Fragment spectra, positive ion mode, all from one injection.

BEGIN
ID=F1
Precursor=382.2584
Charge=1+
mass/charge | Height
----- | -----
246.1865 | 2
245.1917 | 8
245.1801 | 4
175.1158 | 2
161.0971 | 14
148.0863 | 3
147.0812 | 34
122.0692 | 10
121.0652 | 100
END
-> Likely formula C21H32O5 ([M+NH4]+, ion C21H36NO5+). Likely class: Fatty Acyls. (p = 0.99). It comes off at 1.6 min. Collision energy 20.
Assigned peaks: 121.0652 C8H9O+; 147.0812 C10H11O+; 161.0971 C11H13O+
Chance of each structure for C21H32O5 [M+NH4]+: CCCCCC(CC(CCc1cccc(OC)c1)OC(C)=O)OC(C)=O (in silico): 0.07; CCCCCC(CC(CCc1ccc(OC)cc1)OC(C)=O)OC(C)=O (in silico): 0.03; something else: 0.90

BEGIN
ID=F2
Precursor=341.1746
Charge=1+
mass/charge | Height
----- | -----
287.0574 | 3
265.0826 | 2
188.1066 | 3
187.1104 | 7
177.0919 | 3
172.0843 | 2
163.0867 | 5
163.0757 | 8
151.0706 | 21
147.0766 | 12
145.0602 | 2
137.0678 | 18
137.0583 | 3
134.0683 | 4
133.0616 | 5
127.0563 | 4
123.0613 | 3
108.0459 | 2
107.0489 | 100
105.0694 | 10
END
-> The ion is C21H25O4+. (p = 0.95). It comes off at 0.4 min. Collision energy 20.
Assigned peaks: 105.0694 C8H9+; 107.0489 C7H7O+; 163.0757 C10H11O2+

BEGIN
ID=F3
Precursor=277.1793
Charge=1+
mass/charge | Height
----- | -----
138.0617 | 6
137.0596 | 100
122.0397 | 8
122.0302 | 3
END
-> The ion is C17H25O3+. Likely class: Phenols. (p = 1.00). It comes off at 0.7 min. Collision energy 20.
Assigned peaks: 137.0596 C8H9O2+
Chance of each structure: 6-Gingerol, CCCCCC(O)CC(=O)CCc1ccc(O)c(OC)c1 as [M+H-H2O]+: 0.30; shogaol, CCCCCC=CC(=O)CCc1ccc(O)c(OC)c1 as [M+H]+: 0.25; something else: 0.45

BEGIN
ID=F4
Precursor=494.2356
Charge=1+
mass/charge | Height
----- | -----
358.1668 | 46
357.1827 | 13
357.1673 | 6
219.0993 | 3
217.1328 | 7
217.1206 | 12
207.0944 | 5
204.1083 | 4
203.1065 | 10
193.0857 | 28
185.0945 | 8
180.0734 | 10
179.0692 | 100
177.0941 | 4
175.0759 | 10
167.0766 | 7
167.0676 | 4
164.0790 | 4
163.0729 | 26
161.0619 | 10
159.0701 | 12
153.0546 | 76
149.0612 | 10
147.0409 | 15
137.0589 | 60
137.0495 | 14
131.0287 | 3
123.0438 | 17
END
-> The ion is C25H36NO9+. Likely class: Diarylheptanoids. (p = 0.99). It comes off at 0.4 min. Collision energy 20.
Assigned peaks: 123.0438 C7H7O2+; 137.0589 C8H9O2+; 153.0546 C8H9O3+; 175.0759 C11H11O2+; 179.0692 C10H11O3+; 193.0857 C11H13O3+; 203.1065 C13H15O2+; 357.1673 C21H25O5+; 358.1668 C20H24NO5+

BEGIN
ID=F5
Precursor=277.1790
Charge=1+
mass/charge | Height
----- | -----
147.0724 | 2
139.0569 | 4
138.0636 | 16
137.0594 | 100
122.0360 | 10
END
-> The ion is C17H25O3+. Likely class: Phenols. (p = 1.00). It comes off at 0.7 min. Collision energy 20.
Assigned peaks: 122.0360 C7H6O2+•; 137.0594 C8H9O2+
Chance of each structure: 6-Gingerol, CCCCCC(O)CC(=O)CCc1ccc(O)c(OC)c1 as [M+H-H2O]+: 0.30; shogaol, CCCCCC=CC(=O)CCc1ccc(O)c(OC)c1 as [M+H]+: 0.25; something else: 0.45

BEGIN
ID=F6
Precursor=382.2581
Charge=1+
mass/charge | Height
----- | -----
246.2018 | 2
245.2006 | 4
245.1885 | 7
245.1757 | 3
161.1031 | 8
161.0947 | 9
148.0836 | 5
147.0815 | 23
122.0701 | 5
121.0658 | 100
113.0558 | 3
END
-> Likely formula C21H32O5 ([M+NH4]+, ion C21H36NO5+). Likely class: Fatty Acyls. (p = 0.98). It comes off at 1.5 min. Collision energy 20.
Assigned peaks: 121.0658 C8H9O+; 147.0815 C10H11O+; 245.1885 C17H25O+
Chance of each structure for C21H32O5 [M+NH4]+: CCCCCC(CC(CCc1cccc(OC)c1)OC(C)=O)OC(C)=O (in silico): 0.07; CCCCCC(CC(CCc1ccc(OC)cc1)OC(C)=O)OC(C)=O (in silico): 0.03; something else: 0.90

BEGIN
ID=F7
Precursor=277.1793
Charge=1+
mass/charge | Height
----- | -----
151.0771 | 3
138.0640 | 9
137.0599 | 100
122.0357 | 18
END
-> The ion is C17H25O3+. Likely class: Phenols. (p = 1.00). It comes off at 0.7 min. Collision energy 20.
Assigned peaks: 122.0357 C7H6O2+•; 137.0599 C8H9O2+
Chance of each structure: 6-Gingerol, CCCCCC(O)CC(=O)CCc1ccc(O)c(OC)c1 as [M+H-H2O]+: 0.30; shogaol, CCCCCC=CC(=O)CCc1ccc(O)c(OC)c1 as [M+H]+: 0.25; something else: 0.45

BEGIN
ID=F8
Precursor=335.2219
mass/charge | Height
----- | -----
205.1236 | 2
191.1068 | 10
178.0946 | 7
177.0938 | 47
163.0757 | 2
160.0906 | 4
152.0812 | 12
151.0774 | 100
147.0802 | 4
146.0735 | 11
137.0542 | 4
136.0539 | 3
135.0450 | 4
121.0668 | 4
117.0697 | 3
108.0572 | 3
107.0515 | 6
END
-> No annotation. It comes off at 1.1 min. Collision energy 20.

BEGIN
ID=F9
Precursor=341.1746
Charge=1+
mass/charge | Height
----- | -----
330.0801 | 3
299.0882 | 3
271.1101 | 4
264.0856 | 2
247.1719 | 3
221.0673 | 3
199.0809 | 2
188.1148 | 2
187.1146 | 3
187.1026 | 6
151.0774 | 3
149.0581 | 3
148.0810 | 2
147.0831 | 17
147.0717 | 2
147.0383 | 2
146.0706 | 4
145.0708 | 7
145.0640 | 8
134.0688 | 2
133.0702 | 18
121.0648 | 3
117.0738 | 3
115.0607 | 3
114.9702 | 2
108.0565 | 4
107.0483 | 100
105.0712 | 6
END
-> The ion is C21H25O4+. (p = 0.96). It comes off at 0.4 min. Collision energy 20.
Assigned peaks: 107.0483 C7H7O+; 145.0640 C10H9O+; 271.1101 C20H15O+ (loss of CH10O3)

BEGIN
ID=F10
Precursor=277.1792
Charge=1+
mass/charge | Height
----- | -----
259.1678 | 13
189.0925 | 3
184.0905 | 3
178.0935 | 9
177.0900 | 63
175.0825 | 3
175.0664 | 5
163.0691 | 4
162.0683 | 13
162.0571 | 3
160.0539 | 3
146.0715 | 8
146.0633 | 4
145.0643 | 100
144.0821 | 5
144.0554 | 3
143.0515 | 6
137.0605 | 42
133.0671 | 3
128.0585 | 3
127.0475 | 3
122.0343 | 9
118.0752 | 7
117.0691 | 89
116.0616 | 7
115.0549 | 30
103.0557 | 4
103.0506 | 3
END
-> The ion is C17H25O3+. Likely class: Phenols. (p = 1.00). It comes off at 0.4 min. Collision energy 20.
Assigned peaks: 115.0549 C9H7+; 117.0691 C9H9+; 137.0605 C8H9O2+; 145.0643 C10H9O+; 162.0683 C10H10O2+•; 177.0900 C11H13O2+; 259.1678 C17H23O2+ (loss of H2O)

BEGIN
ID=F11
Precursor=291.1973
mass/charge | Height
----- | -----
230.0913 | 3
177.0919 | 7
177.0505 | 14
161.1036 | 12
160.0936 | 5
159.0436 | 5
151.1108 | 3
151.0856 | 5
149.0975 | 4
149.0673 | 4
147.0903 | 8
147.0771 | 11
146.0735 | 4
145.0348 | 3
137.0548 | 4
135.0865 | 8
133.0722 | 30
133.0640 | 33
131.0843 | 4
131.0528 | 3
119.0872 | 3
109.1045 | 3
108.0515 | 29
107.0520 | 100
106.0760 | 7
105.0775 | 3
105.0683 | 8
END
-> Not annotated. It comes off at 1.0 min. Collision energy 20.

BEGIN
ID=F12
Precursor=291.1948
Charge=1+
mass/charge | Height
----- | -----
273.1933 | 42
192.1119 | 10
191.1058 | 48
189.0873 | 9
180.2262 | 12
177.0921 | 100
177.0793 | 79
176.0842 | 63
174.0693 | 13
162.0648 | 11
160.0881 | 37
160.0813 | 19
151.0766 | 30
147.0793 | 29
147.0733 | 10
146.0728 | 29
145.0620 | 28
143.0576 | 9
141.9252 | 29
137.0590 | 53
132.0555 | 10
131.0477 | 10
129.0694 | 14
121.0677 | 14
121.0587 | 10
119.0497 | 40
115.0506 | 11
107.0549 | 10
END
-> The ion is C18H27O3+. (p = 0.98). It comes off at 0.6 min. Collision energy 20.
Assigned peaks: 119.0497 C8H7O+; 129.0694 C10H9+; 137.0590 C8H9O2+; 146.0728 C10H10O+•; 160.0881 C11H12O+•; 176.0842 C11H12O2+•; 177.0921 C11H13O2+; 191.1058 C12H15O2+
Chance of each structure: 5-hydroxy-1-(4-hydroxy-3-methoxyphenyl)undecan-3-one, CCCCCCC(O)CC(=O)CCc1ccc(O)c(OC)c1 as [M+H-H2O]+: 0.19; COc1ccc(OC)c2c1CCCC2C(=O)CCC(C)C as [M+H]+: 0.03; something else: 0.78

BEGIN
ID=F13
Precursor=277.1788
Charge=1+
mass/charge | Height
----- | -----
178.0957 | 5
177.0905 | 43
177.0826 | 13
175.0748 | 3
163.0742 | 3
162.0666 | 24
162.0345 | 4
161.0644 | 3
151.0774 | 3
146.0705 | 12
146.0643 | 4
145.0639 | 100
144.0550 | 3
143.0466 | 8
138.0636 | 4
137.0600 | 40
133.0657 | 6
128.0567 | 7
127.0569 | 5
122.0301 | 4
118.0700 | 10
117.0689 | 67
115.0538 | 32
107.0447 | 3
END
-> The ion is C17H25O3+. Likely class: Phenols. (p = 1.00). It comes off at 0.5 min. Collision energy 20.
Assigned peaks: 115.0538 C9H7+; 117.0689 C9H9+; 133.0657 C9H9O+; 137.0600 C8H9O2+; 145.0639 C10H9O+; 162.0666 C10H10O2+•; 177.0905 C11H13O2+

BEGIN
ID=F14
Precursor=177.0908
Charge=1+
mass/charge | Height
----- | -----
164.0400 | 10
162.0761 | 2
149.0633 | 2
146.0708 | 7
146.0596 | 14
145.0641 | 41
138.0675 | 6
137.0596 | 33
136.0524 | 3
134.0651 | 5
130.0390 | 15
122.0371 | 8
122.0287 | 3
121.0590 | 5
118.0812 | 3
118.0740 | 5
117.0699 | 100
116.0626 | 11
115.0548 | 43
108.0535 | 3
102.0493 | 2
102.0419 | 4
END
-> The ion is C11H13O2+. (p = 1.00). It comes off at 0.5 min. Collision energy 20.
Assigned peaks: 115.0548 C9H7+ (loss of C2H6O2); 116.0626 C9H8+•; 117.0699 C9H9+ (loss of C2H4O2); 137.0596 C8H9O2+ (loss of C3H4); 145.0641 C10H9O+ (loss of CH4O)
Chance of each structure for C11H12O2 [M+H]+: 4-buta-1,3-dienyl-2-methoxyphenol, C=CC=Cc1ccc(O)c(OC)c1: 0.11; something else: 0.89

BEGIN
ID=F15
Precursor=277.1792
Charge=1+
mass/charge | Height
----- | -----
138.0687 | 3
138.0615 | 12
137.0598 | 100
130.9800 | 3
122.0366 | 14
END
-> The ion is C17H25O3+. Likely class: Phenols. (p = 1.00). It comes off at 0.6 min. Collision energy 20.
Assigned peaks: 122.0366 C7H6O2+•; 137.0598 C8H9O2+
Chance of each structure: 6-Gingerol, CCCCCC(O)CC(=O)CCc1ccc(O)c(OC)c1 as [M+H-H2O]+: 0.30; shogaol, CCCCCC=CC(=O)CCc1ccc(O)c(OC)c1 as [M+H]+: 0.25; something else: 0.45

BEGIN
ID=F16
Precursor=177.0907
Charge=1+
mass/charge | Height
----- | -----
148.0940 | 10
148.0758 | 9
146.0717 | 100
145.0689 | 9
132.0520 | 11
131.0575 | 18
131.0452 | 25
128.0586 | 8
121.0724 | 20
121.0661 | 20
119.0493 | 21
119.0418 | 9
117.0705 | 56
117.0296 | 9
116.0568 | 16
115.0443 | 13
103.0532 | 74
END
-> The ion is C11H13O2+. Possibly formed in the source. (p = 0.96). It comes off at 0.8 min. Collision energy 20.
Assigned peaks: 103.0532 C8H7+ (loss of C3H6O2); 117.0705 C9H9+ (loss of C2H4O2); 119.0493 C8H7O+ (loss of C3H6O); 146.0717 C10H10O+•

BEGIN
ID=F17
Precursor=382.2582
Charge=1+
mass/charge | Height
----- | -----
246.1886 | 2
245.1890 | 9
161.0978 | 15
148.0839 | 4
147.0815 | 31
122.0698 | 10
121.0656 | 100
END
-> Likely formula C21H32O5 ([M+NH4]+, ion C21H36NO5+). Likely class: Fatty Acyls. (p = 0.99). It comes off at 1.6 min. Collision energy 20.
Assigned peaks: 121.0656 C8H9O+; 147.0815 C10H11O+; 245.1890 C17H25O+
Chance of each structure for C21H32O5 [M+NH4]+: CCCCCC(CC(CCc1cccc(OC)c1)OC(C)=O)OC(C)=O (in silico): 0.07; CCCCCC(CC(CCc1ccc(OC)cc1)OC(C)=O)OC(C)=O (in silico): 0.03; something else: 0.90

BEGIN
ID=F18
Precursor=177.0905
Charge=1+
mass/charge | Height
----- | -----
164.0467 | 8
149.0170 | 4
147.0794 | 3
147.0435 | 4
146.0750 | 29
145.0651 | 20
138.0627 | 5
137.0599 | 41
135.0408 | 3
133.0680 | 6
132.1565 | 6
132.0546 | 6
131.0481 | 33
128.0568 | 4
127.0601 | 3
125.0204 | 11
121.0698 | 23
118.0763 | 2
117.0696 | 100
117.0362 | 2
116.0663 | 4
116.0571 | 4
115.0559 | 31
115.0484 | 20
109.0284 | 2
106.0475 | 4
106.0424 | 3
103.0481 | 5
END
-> The ion is C11H13O2+. (p = 0.99). It comes off at 0.6 min. Collision energy 20.
Assigned peaks: 117.0696 C9H9+ (loss of C2H4O2); 131.0481 C9H7O+ (loss of C2H6O); 137.0599 C8H9O2+ (loss of C3H4); 145.0651 C10H9O+ (loss of CH4O)

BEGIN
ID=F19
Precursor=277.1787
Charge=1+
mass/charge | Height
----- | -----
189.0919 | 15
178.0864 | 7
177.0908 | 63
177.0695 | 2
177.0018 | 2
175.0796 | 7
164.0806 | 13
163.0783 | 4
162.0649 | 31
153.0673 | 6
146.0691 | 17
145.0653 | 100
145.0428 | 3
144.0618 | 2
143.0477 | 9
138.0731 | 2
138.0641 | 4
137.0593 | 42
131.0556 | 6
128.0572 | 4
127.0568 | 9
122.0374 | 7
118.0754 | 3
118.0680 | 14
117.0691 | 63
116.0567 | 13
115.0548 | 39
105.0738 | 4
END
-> The ion is C17H25O3+. This ion alone may not settle the call. (p = 0.95). It comes off at 0.6 min. Collision energy 20.
Assigned peaks: 115.0548 C9H7+; 117.0691 C9H9+; 137.0593 C8H9O2+; 145.0653 C10H9O+; 177.0908 C11H13O2+; 189.0919 C12H13O2+ (loss of C5H12O)

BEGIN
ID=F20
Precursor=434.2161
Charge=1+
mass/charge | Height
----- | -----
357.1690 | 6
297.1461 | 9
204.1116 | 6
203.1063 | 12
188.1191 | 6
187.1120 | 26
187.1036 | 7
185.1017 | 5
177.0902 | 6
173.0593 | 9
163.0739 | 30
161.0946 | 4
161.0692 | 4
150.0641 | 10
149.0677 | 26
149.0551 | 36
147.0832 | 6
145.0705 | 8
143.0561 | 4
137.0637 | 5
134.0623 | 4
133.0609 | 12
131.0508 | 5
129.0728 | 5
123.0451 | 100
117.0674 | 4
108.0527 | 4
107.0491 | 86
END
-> The ion is C23H32NO7+. Likely class: Diarylheptanoids. (p = 1.00). It comes off at 0.4 min. Collision energy 20.
Assigned peaks: 107.0491 C7H7O+; 123.0451 C7H7O2+; 173.0593 C11H9O2+; 177.0902 C11H13O2+; 187.1120 C13H15O+; 203.1063 C13H15O2+; 357.1690 C21H25O5+ (loss of C2H7NO2)

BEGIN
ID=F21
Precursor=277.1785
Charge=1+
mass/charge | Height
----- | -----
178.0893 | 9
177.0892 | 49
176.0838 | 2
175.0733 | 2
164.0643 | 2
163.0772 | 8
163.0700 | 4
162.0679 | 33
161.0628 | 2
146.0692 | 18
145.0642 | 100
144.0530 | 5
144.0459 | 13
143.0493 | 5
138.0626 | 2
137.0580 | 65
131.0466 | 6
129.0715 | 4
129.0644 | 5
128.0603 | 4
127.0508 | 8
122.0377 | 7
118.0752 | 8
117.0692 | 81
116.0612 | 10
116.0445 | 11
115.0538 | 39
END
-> The ion is C17H25O3+. This ion alone may not settle the call. (p = 0.91). It comes off at 0.5 min. Collision energy 20.
Assigned peaks: 115.0538 C9H7+; 116.0612 C9H8+•; 117.0692 C9H9+; 143.0493 C10H7O+; 145.0642 C10H9O+; 162.0679 C10H10O2+•

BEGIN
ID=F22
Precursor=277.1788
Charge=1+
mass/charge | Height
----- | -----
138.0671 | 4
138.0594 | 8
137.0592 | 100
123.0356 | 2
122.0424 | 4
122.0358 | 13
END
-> The ion is C17H25O3+. Likely class: Phenols. (p = 1.00). It comes off at 0.7 min. Collision energy 20.
Assigned peaks: 122.0358 C7H6O2+•; 137.0592 C8H9O2+
Chance of each structure: 6-Gingerol, CCCCCC(O)CC(=O)CCc1ccc(O)c(OC)c1 as [M+H-H2O]+: 0.30; shogaol, CCCCCC=CC(=O)CCc1ccc(O)c(OC)c1 as [M+H]+: 0.25; something else: 0.45

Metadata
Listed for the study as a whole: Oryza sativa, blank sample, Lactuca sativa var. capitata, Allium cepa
Instrument: Waters Xevo G2 Q-Tof
This injection: organism: Zingiber officinale; tissue: leaf, stem
Data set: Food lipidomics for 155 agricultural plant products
